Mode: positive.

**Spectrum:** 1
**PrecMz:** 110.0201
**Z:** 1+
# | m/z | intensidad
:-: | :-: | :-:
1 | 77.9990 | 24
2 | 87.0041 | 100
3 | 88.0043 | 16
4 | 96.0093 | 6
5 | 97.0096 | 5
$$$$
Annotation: No confident match or formula. Observed at 5.2 min.

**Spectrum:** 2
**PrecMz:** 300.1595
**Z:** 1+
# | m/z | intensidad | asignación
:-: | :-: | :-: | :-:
1 | 69.0702 | 25 | C5H9+
2 | 84.0809 | 10 | C5H10N+
3 | 86.0965 | 17 | C5H12N+
4 | 89.0598 | 11 | 
5 | 112.0759 | 100 | C6H10NO+
6 | 113.0792 | 6 | 
7 | 141.0702 | 11 | C11H9+
8 | 149.0599 | 6 | C9H9O2+
9 | 164.1072 | 10 | C10H14NO+
10 | 169.0650 | 39 | C12H9O+
11 | 187.0758 | 15 | C12H11O2+
12 | 197.0603 | 16 | C13H9O2+
13 | 215.0706 | 50 | C13H11O3+
14 | 300.1595 | 19 | C18H22NO3+ (precursor)
$$$$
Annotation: Likely formula C18H21NO3 ([M+H]+, ion C18H22NO3+). Confidence 0.98. Observed at 4.2 min.
Structure candidates for C18H21NO3 [M+H]+, most likely first: O=C(C=CC=CC=Cc1ccc(O)c(O)c1)N1CCCCC1, p=0.45; O=C(CC=CC=Cc1ccc2c(c1)OCO2)N1CCCCC1, p=0.09; other, p=0.46

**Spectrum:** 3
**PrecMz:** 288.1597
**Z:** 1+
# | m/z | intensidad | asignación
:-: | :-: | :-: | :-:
1 | 69.0702 | 6 | C5H9+
2 | 86.0965 | 4 | C5H12N+
3 | 112.0759 | 5 | C6H10NO+
4 | 137.0601 | 21 | C8H9O2+
5 | 152.1072 | 5 | C9H14NO+
6 | 171.0441 | 5 | C11H7O2+
7 | 175.0757 | 5 | C11H11O2+
8 | 203.0709 | 100 | C12H11O3+
9 | 204.0740 | 15 | 
10 | 288.1595 | 43 | C17H22NO3+ (precursor)
$$$$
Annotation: Ion formula C17H22NO3+; adduct and structure open. Likely class: Phenols. Confidence 1.00. Observed at 4.0 min.

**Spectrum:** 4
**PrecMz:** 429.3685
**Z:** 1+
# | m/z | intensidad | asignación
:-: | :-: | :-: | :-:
1 | 62.0605 | 45 | C2H8NO+
2 | 81.0701 | 13 | C6H9+
3 | 84.0809 | 100 | C5H10N+
4 | 93.0700 | 14 | C7H9+
5 | 95.0856 | 19 | C7H11+
6 | 105.0700 | 13 | C8H9+
7 | 107.0856 | 14 | C8H11+
8 | 125.0964 | 16 | C8H13O+
9 | 129.1026 | 72 | C6H13N2O+
10 | 130.0866 | 45 | C6H12NO2+
11 | 147.1129 | 24 | C6H15N2O2+
12 | 411.3583 | 45 | C24H47N2O3+
13 | 412.3611 | 13 | 
14 | 429.3672 | 31 | C24H49N2O4+ (precursor)
$$$$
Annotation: Likely formula C24H48N2O4 ([M+H]+, ion C24H49N2O4+). Confidence 0.94. Observed at 4.5 min.
Structure candidates for C24H48N2O4 [M+H]+, most likely first: 6-amino-2-(12-hydroxyoctadecanoylamino)hexanoic acid, CCCCCCC(O)CCCCCCCCCCC(=O)NC(CCCCN)C(=O)O, p=0.23; CCCCCCCCCCCCCCCC(O)CC(=O)NC(CCCCN)C(=O)O (in silico), p=0.05; other, p=0.72

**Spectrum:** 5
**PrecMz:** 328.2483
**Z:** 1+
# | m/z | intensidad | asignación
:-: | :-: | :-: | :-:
1 | 55.0184 | 25 | C3H3O+
2 | 72.0811 | 35 | 
3 | 81.0700 | 20 | C6H9+
4 | 95.0856 | 16 | C7H11+
5 | 109.1013 | 20 | C8H13+
6 | 119.0494 | 40 | C8H7O+
7 | 125.0964 | 83 | C8H13O+
8 | 133.1015 | 20 | C10H13+
9 | 135.0444 | 49 | C8H7O2+
10 | 149.0599 | 76 | C9H9O2+
11 | 151.1120 | 18 | C10H15O+
12 | 163.0754 | 100 | C10H11O2+
13 | 275.2006 | 25 | C18H27O2+
14 | 293.2112 | 33 | C18H29O3+
$$$$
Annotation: Ion formula C18H34NO4+; adduct and structure open. Confidence 1.00. Observed at 5.3 min.

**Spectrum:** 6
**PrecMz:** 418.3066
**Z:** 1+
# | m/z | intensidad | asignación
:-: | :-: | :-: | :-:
1 | 95.0604 | 4 | C5H7N2+
2 | 95.0857 | 5 | C7H11+
3 | 110.0714 | 100 | C5H8N3+
4 | 111.0748 | 4 | 
5 | 119.0857 | 11 | C9H11+
6 | 120.0893 | 7 | 
7 | 149.0236 | 4 | 
8 | 156.0768 | 73 | C6H10N3O2+
9 | 157.0804 | 5 | 
10 | 418.3065 | 18 | C24H40N3O3+ (precursor)
$$$$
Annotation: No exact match. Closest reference: FA 18:3 amide of histidine ([M+H]+ 416.2908), shifted by +2.0157 (+H2). 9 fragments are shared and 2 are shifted. Ion C24H40N3O3+, neutral C24H39N3O3. Reads as two more hydrogens (a reduced form). The link is tentative. Observed at 4.9 min.

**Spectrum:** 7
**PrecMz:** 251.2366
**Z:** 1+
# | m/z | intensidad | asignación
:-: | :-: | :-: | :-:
1 | 55.0184 | 32 | C3H3O+
2 | 55.0547 | 23 | C4H7+
3 | 57.0703 | 23 | C4H9+
4 | 67.0546 | 24 | C5H7+
5 | 69.0702 | 62 | C5H9+
6 | 81.0701 | 50 | C6H9+
7 | 83.0857 | 24 | C6H11+
8 | 93.0700 | 25 | C7H9+
9 | 95.0856 | 68 | C7H11+
10 | 109.1014 | 26 | C8H13+
11 | 135.1172 | 24 | C10H15+
12 | 139.1122 | 50 | C9H15O+
13 | 169.1589 | 29 | C11H21O+
14 | 251.2371 | 100 | C17H31O+ (precursor)
$$$$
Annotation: Ion formula C17H31O+; adduct and structure open. Confidence 1.00. Observed at 5.9 min.

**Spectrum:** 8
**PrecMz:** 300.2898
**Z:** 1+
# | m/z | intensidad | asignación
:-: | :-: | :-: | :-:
1 | 57.0704 | 22 | C4H9+
2 | 69.0702 | 35 | C5H9+
3 | 81.0700 | 26 | C6H9+
4 | 83.0857 | 35 | C6H11+
5 | 89.0598 | 31 | 
6 | 95.0856 | 26 | C7H11+
7 | 97.1013 | 36 | C7H13+
8 | 109.1014 | 19 | C8H13+
9 | 121.1015 | 24 | C9H13+
10 | 135.1171 | 21 | C10H15+
11 | 247.2422 | 25 | C18H31+
12 | 265.2527 | 26 | C18H33O+
13 | 282.2793 | 100 | C18H36NO+
14 | 283.2827 | 21 | 
$$$$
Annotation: Ion formula C18H38NO2+; adduct and structure open. Likely class: Fatty Acyls. Confidence 1.00. Observed at 5.4 min.

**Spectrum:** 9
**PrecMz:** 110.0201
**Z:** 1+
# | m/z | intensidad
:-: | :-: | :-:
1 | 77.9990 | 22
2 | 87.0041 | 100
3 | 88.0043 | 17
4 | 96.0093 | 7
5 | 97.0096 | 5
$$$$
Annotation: Not annotated. Observed at 5.4 min.

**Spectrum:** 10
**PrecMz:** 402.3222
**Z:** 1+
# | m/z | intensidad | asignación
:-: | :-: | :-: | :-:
1 | 56.0500 | 8 | C3H6N+
2 | 72.0811 | 6 | C4H10N+
3 | 74.0603 | 30 | C3H8NO+
4 | 81.0701 | 4 | C6H9+
5 | 88.0758 | 17 | C4H10NO+
6 | 95.0856 | 4 | C7H11+
7 | 102.0551 | 31 | C4H8NO2+
8 | 109.1014 | 4 | C8H13+
9 | 120.0658 | 100 | C4H10NO3+
10 | 121.0690 | 5 | 
11 | 384.3111 | 6 | C22H42NO4+
$$$$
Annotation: Likely formula C22H43NO5 ([M+H]+, ion C22H44NO5+). Likely class: Carboxylic acids and derivatives. Confidence 0.95. Observed at 5.2 min.
Structure candidates for C22H43NO5 [M+H]+, most likely first: CCCCCCC(O)CCCCCCCCCCC(=O)NC(C(=O)O)C(C)O (in silico), p=0.17; CCCCCCC(O)CCCCCCCCCCC(=O)NC(CCO)C(=O)O (in silico), p=0.03; other, p=0.80

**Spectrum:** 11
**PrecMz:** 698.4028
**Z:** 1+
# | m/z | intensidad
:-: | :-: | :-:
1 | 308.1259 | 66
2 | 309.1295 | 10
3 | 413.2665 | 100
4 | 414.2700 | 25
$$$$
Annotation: Not annotated. Observed at 4.7 min.

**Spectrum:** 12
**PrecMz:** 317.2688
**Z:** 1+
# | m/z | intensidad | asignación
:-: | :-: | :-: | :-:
1 | 55.0547 | 34 | C4H7+
2 | 57.0704 | 33 | C4H9+
3 | 69.0702 | 100 | C5H9+
4 | 81.0701 | 47 | C6H9+
5 | 83.0857 | 90 | C6H11+
6 | 95.0856 | 55 | C7H11+
7 | 97.1013 | 100 | C7H13+
8 | 109.1014 | 40 | C8H13+
9 | 111.1170 | 50 | C8H15+
10 | 133.1015 | 30 | C10H13+
11 | 147.1171 | 27 | C11H15+
12 | 161.1326 | 26 | C12H17+
13 | 245.2264 | 52 | C18H29+
14 | 263.2371 | 49 | C18H31O+
$$$$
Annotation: Likely formula C18H36O4 ([M+H]+, ion C18H37O4+). Likely class: Fatty Acyls. Confidence 0.97. Observed at 4.7 min.

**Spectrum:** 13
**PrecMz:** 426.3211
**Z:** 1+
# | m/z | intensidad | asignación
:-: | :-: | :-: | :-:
1 | 145.1015 | 6 | C11H13+
2 | 159.1169 | 8 | C12H15+
3 | 182.1907 | 7 | C12H24N+
4 | 213.1641 | 9 | C16H21+
5 | 218.0813 | 9 | 
6 | 228.1959 | 32 | C13H26NO2+
7 | 245.1537 | 8 | 
8 | 303.1706 | 6 | 
9 | 319.2426 | 6 | 
10 | 337.2526 | 6 | C24H33O+
11 | 355.2633 | 100 | C24H35O2+
12 | 356.2666 | 30 | 
13 | 373.2740 | 29 | C24H37O3+
14 | 374.2773 | 7 | 
$$$$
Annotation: Ion formula C24H44NO5+; adduct and structure open. Likely class: Steroids and steroid derivatives. Confidence 1.00. Observed at 4.3 min.

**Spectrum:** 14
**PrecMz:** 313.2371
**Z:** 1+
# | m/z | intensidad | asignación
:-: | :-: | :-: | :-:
1 | 67.0546 | 63 | C5H7+
2 | 69.0702 | 30 | C5H9+
3 | 81.0700 | 84 | C6H9+
4 | 93.0700 | 27 | C7H9+
5 | 95.0856 | 100 | C7H11+
6 | 97.1012 | 25 | C7H13+
7 | 107.0857 | 31 | C8H11+
8 | 109.1014 | 53 | C8H13+
9 | 121.1014 | 32 | C9H13+
10 | 123.1171 | 31 | C9H15+
11 | 133.1015 | 27 | C10H13+
12 | 149.0598 | 32 | C9H9O2+
13 | 277.2162 | 44 | C18H29O2+
14 | 279.2320 | 77 | 
$$$$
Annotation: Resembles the [M+H]+ spectrum of FA 18:1;O2 (m/z 315.2530); the precursor differs by -H2. 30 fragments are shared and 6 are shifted. Formula C18H32O4, [M+H]+. Probably two fewer hydrogens (one more ring or double bond); the site is not known. The link is tentative. Observed at 4.8 min.

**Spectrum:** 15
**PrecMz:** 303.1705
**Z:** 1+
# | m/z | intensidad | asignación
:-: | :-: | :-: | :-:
1 | 124.0761 | 8 | C7H10NO+
2 | 148.0759 | 5 | C9H10NO+
3 | 166.0865 | 12 | C9H12NO2+
4 | 180.1022 | 25 | C10H14NO2+
5 | 230.1417 | 4 | 
6 | 243.1493 | 77 | C15H19N2O+
7 | 244.1529 | 12 | 
8 | 249.1856 | 3 | 
9 | 267.1490 | 3 | C17H19N2O+
10 | 285.1602 | 3 | C17H21N2O2+
11 | 303.1704 | 100 | C17H23N2O3+ (precursor)
$$$$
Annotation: Likely formula C17H22N2O3 ([M+H]+, ion C17H23N2O3+). Likely class: Tetrapyrroles and derivatives. Confidence 0.98. Observed at 4.0 min.
Structure candidates for C17H22N2O3 [M+H]+, most likely first: CCC1=C(C)C(=O)NC1=Cc1[nH]c(C)c(CCC(=O)O)c1C, p=0.16; other, p=0.84

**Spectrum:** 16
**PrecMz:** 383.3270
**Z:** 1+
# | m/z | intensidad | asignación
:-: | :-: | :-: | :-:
1 | 69.0703 | 11 | C5H9+
2 | 70.0654 | 25 | C4H8N+
3 | 72.0811 | 83 | C4H10N+
4 | 81.0701 | 14 | C6H9+
5 | 93.0700 | 9 | C7H9+
6 | 95.0856 | 18 | C7H11+
7 | 99.0442 | 11 | C5H7O2+
8 | 109.1014 | 12 | C8H13+
9 | 121.1015 | 11 | C9H13+
10 | 133.1015 | 9 | C10H13+
11 | 348.2900 | 53 | C22H38NO2+
12 | 349.2941 | 13 | 
13 | 365.3165 | 100 | C22H41N2O2+
14 | 366.3195 | 21 | 
$$$$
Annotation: Likely formula C22H42N2O3 ([M+H]+, ion C22H43N2O3+). Confidence 0.80. Observed at 4.0 min.

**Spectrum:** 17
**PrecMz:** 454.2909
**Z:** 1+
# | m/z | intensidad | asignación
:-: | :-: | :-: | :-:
1 | 57.0704 | 16 | C4H9+
2 | 69.0703 | 8 | C5H9+
3 | 71.0858 | 14 | C5H11+
4 | 81.0700 | 13 | C6H9+
5 | 83.0857 | 9 | C6H11+
6 | 85.1013 | 11 | C6H13+
7 | 89.0598 | 8 | C4H9O2+
8 | 95.0857 | 16 | C7H11+
9 | 109.1014 | 9 | C8H13+
10 | 140.0686 | 15 | 
11 | 155.0106 | 8 | C3H8O5P+
12 | 282.2797 | 8 | C18H36NO+
13 | 313.2739 | 100 | C19H37O3+
14 | 314.2772 | 24 | 
$$$$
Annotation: Ion formula C21H45NO7P+; adduct and structure open. Likely class: Glycerophospholipids. Confidence 1.00. Observed at 5.2 min.

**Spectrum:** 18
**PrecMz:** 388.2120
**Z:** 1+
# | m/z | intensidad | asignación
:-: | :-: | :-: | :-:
1 | 81.0700 | 4 | C6H9+
2 | 86.0964 | 4 | 
3 | 89.0598 | 32 | 
4 | 95.0856 | 6 | C7H11+
5 | 105.0337 | 16 | C7H5O+
6 | 106.0500 | 11 | 
7 | 133.0863 | 24 | 
8 | 139.0030 | 5 | 
9 | 163.0754 | 100 | C10H11O2+
10 | 164.0789 | 9 | 
11 | 165.0912 | 18 | C10H13O2+
12 | 177.1124 | 5 | 
13 | 342.2073 | 11 | C21H28NO3+
14 | 371.2271 | 4 | 
$$$$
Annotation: Best ion formula, uncertain: C22H30NO5+. Confidence 0.71. Observed at 5.5 min.

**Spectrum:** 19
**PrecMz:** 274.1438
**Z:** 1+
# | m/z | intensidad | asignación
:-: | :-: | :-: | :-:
1 | 57.0703 | 9 | C4H9+
2 | 81.0700 | 7 | 
3 | 95.0856 | 8 | 
4 | 105.0699 | 8 | 
5 | 119.0859 | 7 | 
6 | 133.1015 | 7 | 
7 | 135.0444 | 79 | C8H7O2+
8 | 143.0493 | 11 | C10H7O+
9 | 159.1168 | 7 | 
10 | 171.0443 | 7 | C11H7O2+
11 | 201.0552 | 100 | C12H9O3+
12 | 202.0585 | 17 | 
13 | 256.2633 | 10 | 
14 | 274.1437 | 55 | C16H20NO3+ (precursor)
$$$$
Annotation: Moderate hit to Piperlonguminine, CC(C)CNC(=O)C=CC=Cc1ccc2c(c1)OCO2; C16H19NO3 as [M+H]+. The formula is firmer than the structure. Belongs to Organoheterocyclic compounds / Benzodioxoles. Observed at 4.5 min.

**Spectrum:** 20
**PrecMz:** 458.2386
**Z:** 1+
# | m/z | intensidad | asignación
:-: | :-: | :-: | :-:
1 | 59.0496 | 29 | C3H7O+
2 | 70.0654 | 56 | 
3 | 89.0596 | 9 | C4H9O2+
4 | 105.0336 | 21 | C7H5O+
5 | 112.0870 | 19 | 
6 | 115.0391 | 8 | C5H7O3+
7 | 117.0912 | 10 | C6H13O2+
8 | 149.0599 | 100 | C9H9O2+
9 | 150.0632 | 10 | 
10 | 159.0651 | 7 | C7H11O4+
11 | 163.0753 | 42 | C10H11O2+
12 | 164.0791 | 5 | 
13 | 173.0812 | 15 | C8H13O4+
14 | 193.0864 | 16 | C11H13O3+
$$$$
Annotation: Ion formula C22H36NO9+; adduct and structure open. Likely class: Benzene and substituted derivatives. Confidence 0.96. Observed at 4.4 min.

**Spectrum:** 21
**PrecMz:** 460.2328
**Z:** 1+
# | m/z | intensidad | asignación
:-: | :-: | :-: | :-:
1 | 81.0701 | 13 | C6H9+
2 | 89.0597 | 10 | 
3 | 105.0336 | 40 | C7H5O+
4 | 109.1013 | 15 | C8H13+
5 | 119.0857 | 100 | C9H11+
6 | 120.0889 | 15 | 
7 | 135.0806 | 20 | C9H11O+
8 | 149.0598 | 54 | C9H9O2+
9 | 151.0757 | 10 | C9H11O2+
10 | 165.0910 | 41 | C10H13O2+
11 | 169.1015 | 27 | C13H13+
12 | 233.1174 | 50 | C14H17O3+
13 | 251.1278 | 15 | C14H19O4+
14 | 277.1438 | 47 | C16H21O4+
$$$$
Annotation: Likely formula C25H30O7 ([M+NH4]+, ion C25H34NO7+). Confidence 0.91. Observed at 5.3 min.

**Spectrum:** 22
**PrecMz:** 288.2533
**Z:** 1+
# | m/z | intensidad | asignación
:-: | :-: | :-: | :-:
1 | 57.0704 | 14 | C4H9+
2 | 69.0702 | 17 | C5H9+
3 | 81.0700 | 16 | C6H9+
4 | 83.0857 | 17 | C6H11+
5 | 85.1013 | 45 | C6H13+
6 | 95.0856 | 25 | C7H11+
7 | 97.1013 | 20 | C7H13+
8 | 109.1014 | 12 | C8H13+
9 | 113.0962 | 44 | C7H13O+
10 | 217.1952 | 28 | C16H25+
11 | 235.2058 | 18 | C16H27O+
12 | 253.2163 | 14 | C16H29O2+
13 | 271.2268 | 100 | C16H31O3+
14 | 272.2302 | 21 | 
$$$$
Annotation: Likely formula C16H30O3 ([M+NH4]+, ion C16H34NO3+). Likely class: Fatty Acyls. Confidence 0.98. Observed at 5.5 min.

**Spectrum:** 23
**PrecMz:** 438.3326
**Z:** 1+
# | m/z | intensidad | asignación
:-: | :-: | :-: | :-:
1 | 81.0701 | 4 | C6H9+
2 | 110.0715 | 100 | C5H8N3+
3 | 111.0750 | 6 | 
4 | 142.0976 | 6 | 
5 | 156.0769 | 75 | C6H10N3O2+
6 | 157.0802 | 5 | 
7 | 345.2633 | 4 | 
8 | 420.3225 | 23 | C24H42N3O3+
9 | 421.3260 | 7 | 
10 | 438.3329 | 15 | C24H44N3O4+ (precursor)
$$$$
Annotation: Level 3: related to the [M+H]+ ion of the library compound, CCCCCCCCCCCCCCCCCC(=O)NC(Cc1c[nH]cn1)C(=O)O, with +O (+15.9949 Da). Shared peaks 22, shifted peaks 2. So [M+H]+ of C24H43N3O4. Most simply an extra oxygen (hydroxylated or oxidized form), position undetermined. Treat the relationship as a lead only. Observed at 4.4 min.

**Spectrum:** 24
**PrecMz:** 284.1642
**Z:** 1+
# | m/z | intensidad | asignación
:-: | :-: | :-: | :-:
1 | 57.0703 | 4 | C4H9+
2 | 73.0287 | 5 | C3H5O2+
3 | 81.0701 | 5 | C6H9+
4 | 89.0598 | 13 | 
5 | 93.0699 | 5 | C7H9+
6 | 95.0856 | 6 | C7H11+
7 | 97.1013 | 4 | C7H13+
8 | 99.0806 | 5 | C6H11O+
9 | 121.1014 | 5 | C9H13+
10 | 133.0864 | 7 | 
11 | 167.0858 | 100 | C13H11+
12 | 168.0890 | 16 | 
13 | 201.0554 | 12 | 
14 | 249.1848 | 4 | 
$$$$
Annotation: Ion formula C18H22NO2+; adduct and structure open. Confidence 0.99. Observed at 4.5 min.
Structure candidates for C18H18O2 [M+NH4]+, most likely first: benzhydryl 3-methylbut-2-enoate, CC(C)=CC(=O)OC(c1ccccc1)c1ccccc1, p=0.09; CC=C(C)C(=O)OC(c1ccccc1)c1ccccc1 (in silico), p=0.03; other, p=0.88

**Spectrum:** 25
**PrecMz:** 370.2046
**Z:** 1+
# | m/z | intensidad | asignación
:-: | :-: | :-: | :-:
1 | 67.0546 | 16 | C5H7+
2 | 81.0700 | 17 | C6H9+
3 | 93.0699 | 11 | C7H9+
4 | 95.0856 | 17 | C7H11+
5 | 116.0708 | 31 | C5H10NO2+
6 | 119.0859 | 18 | C9H11+
7 | 132.0117 | 80 | C4H6NO2S+
8 | 133.1016 | 11 | C10H13+
9 | 189.1641 | 10 | C14H21+
10 | 264.1782 | 17 | C16H26NS+
11 | 310.1837 | 57 | C17H28NO2S+
12 | 311.1871 | 10 | 
13 | 324.1993 | 34 | C18H30NO2S+
14 | 370.2050 | 100 | C19H32NO4S+ (precursor)
$$$$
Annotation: Likely formula C19H31NO4S ([M+H]+, ion C19H32NO4S+). Likely class: Carboxylic acids and derivatives. Confidence 0.88. Observed at 4.3 min.

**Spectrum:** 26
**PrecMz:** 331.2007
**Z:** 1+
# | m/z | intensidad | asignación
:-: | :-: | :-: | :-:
1 | 95.0855 | 4 | C7H11+
2 | 98.9842 | 14 | 
3 | 112.0758 | 5 | C6H10NO+
4 | 135.0443 | 11 | C8H7O2+
5 | 149.0598 | 7 | C9H9O2+
6 | 201.0551 | 68 | C12H9O3+
7 | 202.0584 | 9 | 
8 | 277.2163 | 4 | 
9 | 279.2321 | 4 | 
10 | 286.1437 | 100 | C17H20NO3+
11 | 287.1472 | 21 | 
$$$$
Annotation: Likely formula C19H26N2O3 ([M+H]+, ion C19H27N2O3+). Likely class: Benzodioxoles. Confidence 0.95. Observed at 4.6 min.

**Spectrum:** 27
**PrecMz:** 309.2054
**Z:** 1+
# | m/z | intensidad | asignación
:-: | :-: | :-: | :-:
1 | 67.0546 | 19 | C5H7+
2 | 71.0858 | 19 | 
3 | 81.0700 | 24 | C6H9+
4 | 95.0856 | 26 | C7H11+
5 | 109.1013 | 20 | C8H13+
6 | 147.1171 | 19 | C11H15+
7 | 167.0857 | 67 | 
8 | 193.1231 | 24 | C12H17O2+
9 | 245.1906 | 21 | 
10 | 273.1848 | 19 | 
11 | 275.2002 | 28 | 
12 | 291.1958 | 46 | C18H27O3+
13 | 293.2112 | 21 | 
14 | 309.2038 | 100 | C18H29O4+ (precursor)
$$$$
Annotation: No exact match. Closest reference: FA 18:3;O2 ([M+H-H2O]+ 293.2111), shifted by +15.9949 (+O). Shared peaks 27, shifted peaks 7. That gives C18H29O4+. Treat the relationship as a lead only. Observed at 4.4 min.

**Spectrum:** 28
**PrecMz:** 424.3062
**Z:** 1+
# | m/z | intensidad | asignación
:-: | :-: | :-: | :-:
1 | 70.0655 | 34 | 
2 | 81.0701 | 30 | C6H9+
3 | 83.0494 | 22 | C5H7O+
4 | 93.0701 | 28 | C7H9+
5 | 95.0857 | 43 | C7H11+
6 | 101.0599 | 32 | C5H9O2+
7 | 107.0856 | 35 | C8H11+
8 | 109.1014 | 31 | C8H13+
9 | 121.1016 | 22 | C9H13+
10 | 145.1018 | 28 | C11H13+
11 | 147.1174 | 23 | C11H15+
12 | 335.2375 | 42 | C24H31O+
13 | 353.2479 | 100 | C24H33O2+
14 | 371.2588 | 37 | C24H35O3+
$$$$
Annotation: Ion formula C24H42NO5+; adduct and structure open. Likely class: Steroids and steroid derivatives. Confidence 1.00. Observed at 4.0 min.

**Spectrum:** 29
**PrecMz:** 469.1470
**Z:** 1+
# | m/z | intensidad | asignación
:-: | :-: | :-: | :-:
1 | 81.0701 | 22 | C6H9+
2 | 89.0598 | 19 | C4H9O2+
3 | 95.0856 | 26 | C7H11+
4 | 107.0857 | 19 | C8H11+
5 | 109.1014 | 20 | C8H13+
6 | 113.0599 | 15 | C6H9O2+
7 | 133.1015 | 19 | C10H13+
8 | 135.1172 | 16 | C10H15+
9 | 159.1168 | 16 | C12H15+
10 | 197.1542 | 35 | C12H21O2+
11 | 381.3155 | 23 | 
12 | 399.2904 | 14 | 
13 | 399.3250 | 23 | 
14 | 469.1468 | 100 | C23H26NaO9+ (precursor)
$$$$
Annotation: Likely formula C23H26O9 ([M+Na]+, ion C23H26NaO9+). Likely class: Benzene and substituted derivatives. This ion alone may not settle the call. Confidence 0.93. Observed at 4.3 min.

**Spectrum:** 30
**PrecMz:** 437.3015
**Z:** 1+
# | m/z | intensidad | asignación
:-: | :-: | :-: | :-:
1 | 69.0702 | 8 | C5H9+
2 | 81.0449 | 7 | C4H5N2+
3 | 81.0701 | 10 | C6H9+
4 | 93.0699 | 7 | C7H9+
5 | 95.0856 | 6 | C7H11+
6 | 97.1013 | 4 | C7H13+
7 | 121.1015 | 12 | C9H13+
8 | 123.0555 | 100 | C6H7N2O+
9 | 124.0589 | 6 | 
10 | 139.1122 | 9 | C9H15O+
11 | 141.0663 | 89 | C6H9N2O2+
12 | 142.0695 | 5 | 
13 | 419.2910 | 8 | C24H39N2O4+
14 | 437.3014 | 88 | C24H41N2O5+ (precursor)
$$$$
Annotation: Likely formula C24H40N2O5 ([M+H]+, ion C24H41N2O5+). Confidence 0.77. Observed at 4.0 min.

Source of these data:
Organism: Homo sapiens
Instrument: Q Exactive
Study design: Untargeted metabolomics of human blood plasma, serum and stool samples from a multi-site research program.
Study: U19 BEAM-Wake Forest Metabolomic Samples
Keywords: Serum, Plasma, Fecal
Repository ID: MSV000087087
